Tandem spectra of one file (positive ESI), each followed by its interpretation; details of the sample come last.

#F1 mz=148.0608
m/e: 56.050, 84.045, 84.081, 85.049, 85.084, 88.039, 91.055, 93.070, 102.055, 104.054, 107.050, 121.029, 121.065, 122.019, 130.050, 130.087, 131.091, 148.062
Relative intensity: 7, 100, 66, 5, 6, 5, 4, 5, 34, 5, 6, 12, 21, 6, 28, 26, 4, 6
label: C3H6N+, C4H6NO+, -, -, -, C3H6NO2+, -, -, C4H8NO2+, -, -, -, -, -, C5H8NO3+, -, -, C5H10NO4+ precursor
glutamic acid, NC(CCC(=O)O)C(=O)O; C5H9NO4, [M+H]+. No standard was run. Likely class: Carboxylic acids and derivatives. RT 1.6 min.
Candidates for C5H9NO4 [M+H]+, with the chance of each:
- glutamic acid, NC(CCC(=O)O)C(=O)O (0.96)
- other (0.04)

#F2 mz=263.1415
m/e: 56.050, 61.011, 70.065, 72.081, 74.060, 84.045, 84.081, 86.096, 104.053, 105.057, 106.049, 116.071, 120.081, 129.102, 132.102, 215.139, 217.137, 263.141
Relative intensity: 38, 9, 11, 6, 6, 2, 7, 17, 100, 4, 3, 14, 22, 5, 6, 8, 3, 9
label: C3H6N+, C2H5S+, C4H8N+, -, C3H8NO+, -, -, C5H12N+, C4H10NS+, -, -, C5H10NO2+, C8H10N+, -, C6H14NO2+, C10H19N2O3+, C10H21N2OS+, C11H23N2O3S+ precursor
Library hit: Met-Leu; C11H22N2O3S; [M+H]+; CSCCC(N)C(=O)NC(CC(C)C)C(=O)O. No standard was run, so an isomer is possible. Belongs to Organic acids and derivatives / Carboxylic acids and derivatives. RT 1.6 min.

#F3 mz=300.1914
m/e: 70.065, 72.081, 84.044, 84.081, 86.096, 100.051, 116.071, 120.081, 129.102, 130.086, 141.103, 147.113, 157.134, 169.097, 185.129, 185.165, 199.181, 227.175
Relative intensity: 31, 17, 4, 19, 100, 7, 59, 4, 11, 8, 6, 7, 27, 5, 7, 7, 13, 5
label: C4H8N+, C4H10N+, C4H6NO+, C5H10N+, C5H12N+, C3H6N3O+, C5H10NO2+, C8H10N+, C6H13N2O+, C6H12NO2+, C7H13N2O+, C6H15N2O2+, C8H17N2O+, C8H13N2O2+, C9H17N2O2+, C10H21N2O+, C11H23N2O+, C12H23N2O2+
C14H26N3O4+; most likely C14H25N3O4 as [M+H]+. No structure assigned. Likely class: Carboxylic acids and derivatives. RT 1.6 min.
Candidates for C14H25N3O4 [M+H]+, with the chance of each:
- Ala-Ile-Pro, CCC(C)C(NC(=O)C(C)N)C(=O)N1CCCC1C(=O)O (0.50)
- Ala-Leu-Pro, CC(C)CC(NC(=O)C(C)N)C(=O)N1CCCC1C(=O)O (0.04)
- Leu-Ala-Pro, CC(C)CC(N)C(=O)NC(C)C(=O)N1CCCC1C(=O)O (0.03)
- other (0.43)

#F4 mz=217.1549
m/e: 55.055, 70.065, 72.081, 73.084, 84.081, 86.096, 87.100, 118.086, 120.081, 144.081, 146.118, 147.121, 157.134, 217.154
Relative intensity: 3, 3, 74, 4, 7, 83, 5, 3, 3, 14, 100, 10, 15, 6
label: -, -, C4H10N+, -, C5H10N+, C5H12N+, -, -, -, -, C7H16NO2+, -, C8H17N2O+, C10H21N2O3+ precursor
C10H21N2O3+; most likely C10H20N2O3 as [M+H]+. No structure assigned. Likely class: Carboxylic acids and derivatives. RT 1.8 min.
Candidates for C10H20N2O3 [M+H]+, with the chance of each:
- Valylvaline, CC(C)C(N)C(=O)NC(C(=O)O)C(C)C (0.17)
- other (0.83)

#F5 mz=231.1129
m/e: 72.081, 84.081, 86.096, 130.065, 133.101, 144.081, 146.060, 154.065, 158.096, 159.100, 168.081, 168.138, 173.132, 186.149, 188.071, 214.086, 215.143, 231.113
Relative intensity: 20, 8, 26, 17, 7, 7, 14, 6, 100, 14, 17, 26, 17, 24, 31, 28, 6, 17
label: -, -, -, C9H8N+, -, C10H10N+, C9H8NO+, C11H8N+, C11H12N+, -, C12H10N+, -, -, -, C11H10NO2+, C13H12NO2+, -, C13H15N2O2+ precursor
Level 3: C13H14N2O2 | [M+H]+ | Tetrahydroharman-3-carboxylic acid or isomer | CC1NC(C(=O)O)Cc2c1[nH]c1ccccc21. Class: Alkaloids and derivatives / Harmala alkaloids. RT 2.0 min.

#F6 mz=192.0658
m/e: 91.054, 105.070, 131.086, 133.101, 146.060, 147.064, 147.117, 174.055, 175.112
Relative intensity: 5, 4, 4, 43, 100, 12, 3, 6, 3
label: C7H7+, -, -, -, C9H8NO+, -, -, C10H8NO2+, -
C10H10NO3+; most likely C10H9NO3 as [M+H]+. No structure assigned. RT 2.1 min.
Candidates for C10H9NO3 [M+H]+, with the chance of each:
- 5-hydroxyindole-3-acetic acid, O=C(O)Cc1c[nH]c2ccc(O)cc12 (0.43)
- (2-oxo-2,3-dihydro-1H-indol-3-yl)acetic acid, O=C(O)CC1C(O)=Nc2ccccc21 (0.12)
- other (0.45)

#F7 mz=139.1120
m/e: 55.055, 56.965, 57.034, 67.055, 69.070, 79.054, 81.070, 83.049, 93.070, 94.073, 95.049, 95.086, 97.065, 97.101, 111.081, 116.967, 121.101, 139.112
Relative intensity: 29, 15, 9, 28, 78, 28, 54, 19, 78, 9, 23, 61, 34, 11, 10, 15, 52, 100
label: C4H7+, -, C3H5O+, C5H7+, C5H9+, C6H7+, C6H9+, C5H7O+, C7H9+, -, C6H7O+, C7H11+, C6H9O+, C7H13+, C7H11O+, -, -, C9H15O+ precursor
The ion is C9H15O+. RT 2.9 min.

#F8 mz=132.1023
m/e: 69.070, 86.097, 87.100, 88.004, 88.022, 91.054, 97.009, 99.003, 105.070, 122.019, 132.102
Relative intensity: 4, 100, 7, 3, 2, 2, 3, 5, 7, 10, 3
label: C5H9+, C5H12N+, -, -, -, -, -, -, -, -, C6H14NO2+ precursor
C6H14NO2+; most likely C6H13NO2 as [M+H]+. No structure assigned. Likely class: Carboxylic acids and derivatives. RT 3.0 min.
Candidates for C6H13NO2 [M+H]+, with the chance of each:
- Leucine, CC(C)CC(N)C(=O)O (0.15)
- Isoleucine, CCC(C)C(N)C(=O)O (0.04)
- Norleucine, CCCCC(N)C(=O)O (0.04)
- other (0.77)

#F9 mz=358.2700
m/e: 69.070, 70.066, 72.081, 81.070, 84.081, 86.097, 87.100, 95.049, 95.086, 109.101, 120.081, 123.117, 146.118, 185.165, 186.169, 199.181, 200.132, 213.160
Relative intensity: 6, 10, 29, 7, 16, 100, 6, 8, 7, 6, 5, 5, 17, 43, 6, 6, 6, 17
label: C5H9+, C4H8N+, C4H10N+, C6H9+, C5H10N+, C5H12N+, -, C6H7O+, C7H11+, C8H13+, C8H10N+, C9H15+, C7H16NO2+, C10H21N2O+, -, C11H23N2O+, -, C11H21N2O2+
C18H36N3O4+; most likely C18H35N3O4 as [M+H]+. No structure assigned. Likely class: Polypeptides. RT 3.0 min.

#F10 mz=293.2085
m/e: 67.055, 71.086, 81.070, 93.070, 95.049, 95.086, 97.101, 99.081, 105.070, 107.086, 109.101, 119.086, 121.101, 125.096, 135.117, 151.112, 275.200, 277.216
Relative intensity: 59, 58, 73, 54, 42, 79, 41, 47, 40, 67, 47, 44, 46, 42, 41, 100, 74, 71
label: C5H7+, C5H11+, C6H9+, C7H9+, C6H7O+, C7H11+, C7H13+, C6H11O+, C8H9+, C8H11+, C8H13+, C9H11+, -, C8H13O+, C10H15+, C10H15O+, C18H27O2+, -
Precursor ion composition C18H29O3+; no structure assigned. RT 3.4 min.

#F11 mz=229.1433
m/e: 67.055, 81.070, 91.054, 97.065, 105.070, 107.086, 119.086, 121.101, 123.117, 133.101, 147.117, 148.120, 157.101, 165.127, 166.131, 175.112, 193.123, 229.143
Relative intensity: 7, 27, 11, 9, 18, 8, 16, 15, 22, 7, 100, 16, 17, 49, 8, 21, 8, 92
label: C5H7+, C6H9+, C7H7+, C6H9O+, C8H9+, C8H11+, C9H11+, -, C9H15+, C10H13+, C11H15+, -, C12H13+, C11H17O+, -, C12H15O+, C12H17O2+, C12H21O4+ precursor
The ion is C12H21O4+. RT 3.5 min.

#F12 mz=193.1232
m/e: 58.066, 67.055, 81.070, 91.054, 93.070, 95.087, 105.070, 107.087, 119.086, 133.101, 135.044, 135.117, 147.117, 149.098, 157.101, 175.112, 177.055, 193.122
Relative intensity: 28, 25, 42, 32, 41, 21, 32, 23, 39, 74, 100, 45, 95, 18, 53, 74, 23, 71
label: -, C5H7+, C6H9+, C7H7+, C7H9+, C7H11+, C8H9+, C8H11+, C9H11+, C10H13+, C8H7O2+, C10H15+, C11H15+, -, C12H13+, C12H15O+, -, C12H17O2+ precursor
The ion is C12H17O2+. RT 3.6 min.

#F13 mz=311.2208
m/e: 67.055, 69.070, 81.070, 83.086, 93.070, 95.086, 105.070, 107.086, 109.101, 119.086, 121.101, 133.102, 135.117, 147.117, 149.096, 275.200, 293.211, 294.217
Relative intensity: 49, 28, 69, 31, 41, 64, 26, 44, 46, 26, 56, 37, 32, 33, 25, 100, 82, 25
label: C5H7+, C5H9+, C6H9+, C6H11+, C7H9+, C7H11+, C8H9+, C8H11+, C8H13+, C9H11+, -, C10H13+, C10H15+, C11H15+, C10H13O+, C18H27O2+, C18H29O3+, C18H30O3+•
The ion is C18H31O4+. RT 3.7 min.

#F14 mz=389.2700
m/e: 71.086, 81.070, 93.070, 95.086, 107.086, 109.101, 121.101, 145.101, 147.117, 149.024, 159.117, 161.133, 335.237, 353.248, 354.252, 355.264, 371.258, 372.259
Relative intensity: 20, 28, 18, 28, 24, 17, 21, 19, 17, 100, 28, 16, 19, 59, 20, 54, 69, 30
label: C5H11+, C6H9+, C7H9+, C7H11+, C8H11+, C8H13+, -, C11H13+, C11H15+, C8H5O3+, C12H15+, C12H17+, C24H31O+, C24H33O2+, -, -, C24H35O3+, -
The ion is C24H37O4+. Likely class: Steroids and steroid derivatives. RT 3.8 min.

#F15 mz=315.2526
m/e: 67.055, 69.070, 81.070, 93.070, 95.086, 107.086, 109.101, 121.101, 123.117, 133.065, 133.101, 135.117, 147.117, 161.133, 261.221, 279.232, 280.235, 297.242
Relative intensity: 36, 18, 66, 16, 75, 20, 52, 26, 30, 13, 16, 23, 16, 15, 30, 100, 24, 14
label: C5H7+, C5H9+, C6H9+, C7H9+, C7H11+, C8H11+, C8H13+, -, C9H15+, C9H9O+, C10H13+, C10H15+, C11H15+, C12H17+, C18H29O+, C18H31O2+, -, C18H33O3+
C18H35O4+; most likely C18H34O4 as [M+H]+. No structure assigned. RT 3.8 min.
Candidates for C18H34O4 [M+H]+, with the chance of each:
- 18-hydroxy-(9,10)-epoxy-octadecanoate, O=C(O)CCCCCCCC1OC1CCCCCCCCO (0.10)
- other (0.90)

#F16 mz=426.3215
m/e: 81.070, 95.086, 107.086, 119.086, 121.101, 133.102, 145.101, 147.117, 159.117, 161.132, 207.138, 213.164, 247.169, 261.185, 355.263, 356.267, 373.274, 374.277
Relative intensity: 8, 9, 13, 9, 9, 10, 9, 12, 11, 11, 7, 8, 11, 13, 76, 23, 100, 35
label: C6H9+, C7H11+, C8H11+, C9H11+, -, C10H13+, C11H13+, C11H15+, C12H15+, C12H17+, C13H19O2+, C16H21+, -, -, C24H35O2+, -, C24H37O3+, -
[M+NH4]+ of C24H40O5: cholic acid, CC(CCC(=O)O)C1CCC2C3C(O)CC4CC(O)CCC4(C)C3CC(O)C12C, or an isomer much like it. Likely class: Steroids and steroid derivatives. RT 3.8 min.
Candidates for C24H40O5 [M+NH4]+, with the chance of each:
- cholic acid, CC(CCC(=O)O)C1CCC2C3C(O)CC4CC(O)CCC4(C)C3CC(O)C12C (0.45)
- Muricholic acid, CC(CCC(=O)O)C1CCC2C3C(O)C(O)C4CC(O)CCC4(C)C3CCC12C (0.10)
- CC(CCC(=O)O)C1C(O)CC2C3C(O)CC4CCCCC4(C)C3CC(O)C21C (0.07)
- CC(CCC(=O)O)C1CC(O)C2C3CCC4CC(O)CCC4(C)C3C(O)CC12C (0.05)
- 1,3,12-Trihydroxycholan-24-oic acid, CC(CCC(=O)O)C1CCC2C3CCC4CC(O)CC(O)C4(C)C3CC(O)C12C (0.04)
- other (0.29)

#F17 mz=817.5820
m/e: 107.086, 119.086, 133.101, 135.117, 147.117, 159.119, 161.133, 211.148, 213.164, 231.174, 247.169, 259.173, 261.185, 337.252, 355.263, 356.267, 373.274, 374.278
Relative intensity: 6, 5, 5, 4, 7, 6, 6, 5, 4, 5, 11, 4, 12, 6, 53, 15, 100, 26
label: C8H11+, C9H11+, C10H13+, C10H15+, C11H15+, -, C12H17+, C16H19+, C16H21+, C16H23O+, C16H23O2+, -, C17H25O2+, C24H33O+, C24H35O2+, -, C24H37O3+, -
The ion is C48H81O10+. Likely class: Steroids and steroid derivatives. RT 3.9 min.
Candidates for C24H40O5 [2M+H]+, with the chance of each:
- cholic acid, CC(CCC(=O)O)C1CCC2C3C(O)CC4CC(O)CCC4(C)C3CC(O)C12C (0.30)
- other (0.70)

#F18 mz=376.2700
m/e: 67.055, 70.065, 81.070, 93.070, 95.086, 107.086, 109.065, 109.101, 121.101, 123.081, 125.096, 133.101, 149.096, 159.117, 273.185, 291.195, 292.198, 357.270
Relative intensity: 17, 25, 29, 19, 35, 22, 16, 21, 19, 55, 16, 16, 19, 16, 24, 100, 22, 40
label: C5H7+, -, C6H9+, C7H9+, C7H11+, C8H11+, C7H9O+, C8H13+, -, C8H11O+, C8H13O+, C10H13+, C10H13O+, C12H15+, C18H25O2+, C18H27O3+, -, -
The ion is C19H38NO6+. Likely class: Fatty Acyls. RT 3.9 min.

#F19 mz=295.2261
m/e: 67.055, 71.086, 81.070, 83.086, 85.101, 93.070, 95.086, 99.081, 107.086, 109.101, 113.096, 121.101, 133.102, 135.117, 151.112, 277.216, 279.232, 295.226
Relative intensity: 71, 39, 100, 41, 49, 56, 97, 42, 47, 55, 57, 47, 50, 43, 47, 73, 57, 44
label: C5H7+, C5H11+, C6H9+, C6H11+, C6H13+, C7H9+, C7H11+, C6H11O+, C8H11+, C8H13+, C7H13O+, -, C10H13+, C10H15+, C10H15O+, C18H29O2+, -, C18H31O3+ precursor
The ion is C18H31O3+. RT 3.9 min.

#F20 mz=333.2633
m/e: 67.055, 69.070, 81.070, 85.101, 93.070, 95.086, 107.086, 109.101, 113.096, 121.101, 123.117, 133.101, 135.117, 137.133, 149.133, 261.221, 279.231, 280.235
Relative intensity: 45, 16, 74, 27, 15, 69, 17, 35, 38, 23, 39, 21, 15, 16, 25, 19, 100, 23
label: C5H7+, C5H9+, C6H9+, C6H13+, C7H9+, C7H11+, C8H11+, C8H13+, C7H13O+, -, C9H15+, C10H13+, C10H15+, C10H17+, C11H17+, C18H29O+, C18H31O2+, -
C18H37O5+; most likely C18H36O5 as [M+H]+. No structure assigned. Likely class: Fatty Acyls. RT 3.9 min.
Candidates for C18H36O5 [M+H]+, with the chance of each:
- CCCCCC(O)C(O)CC(O)CCCCCCCCC(=O)O (in silico) (0.05)
- 9,10,13-trihydroxystearic acid, CCCCCC(O)CCC(O)C(O)CCCCCCCC(=O)O (0.04)
- 9,12,13-trihydroxyoctadecanoic acid, CCCCCC(O)C(O)CCC(O)CCCCCCCC(=O)O (in silico) (0.03)
- other (0.88)

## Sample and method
Sample origin: Mus musculus
MS platform: Q Exactive
Medium: high-fat diet
Health: obstructive sleep apnea model
Treatment: intermittent hypoxia and hypercapnia
Time: age 10 weeks
Method: RPLC positive mode Q Exactive
Material: feces
Genotype: Ldlr knockout
Dataset: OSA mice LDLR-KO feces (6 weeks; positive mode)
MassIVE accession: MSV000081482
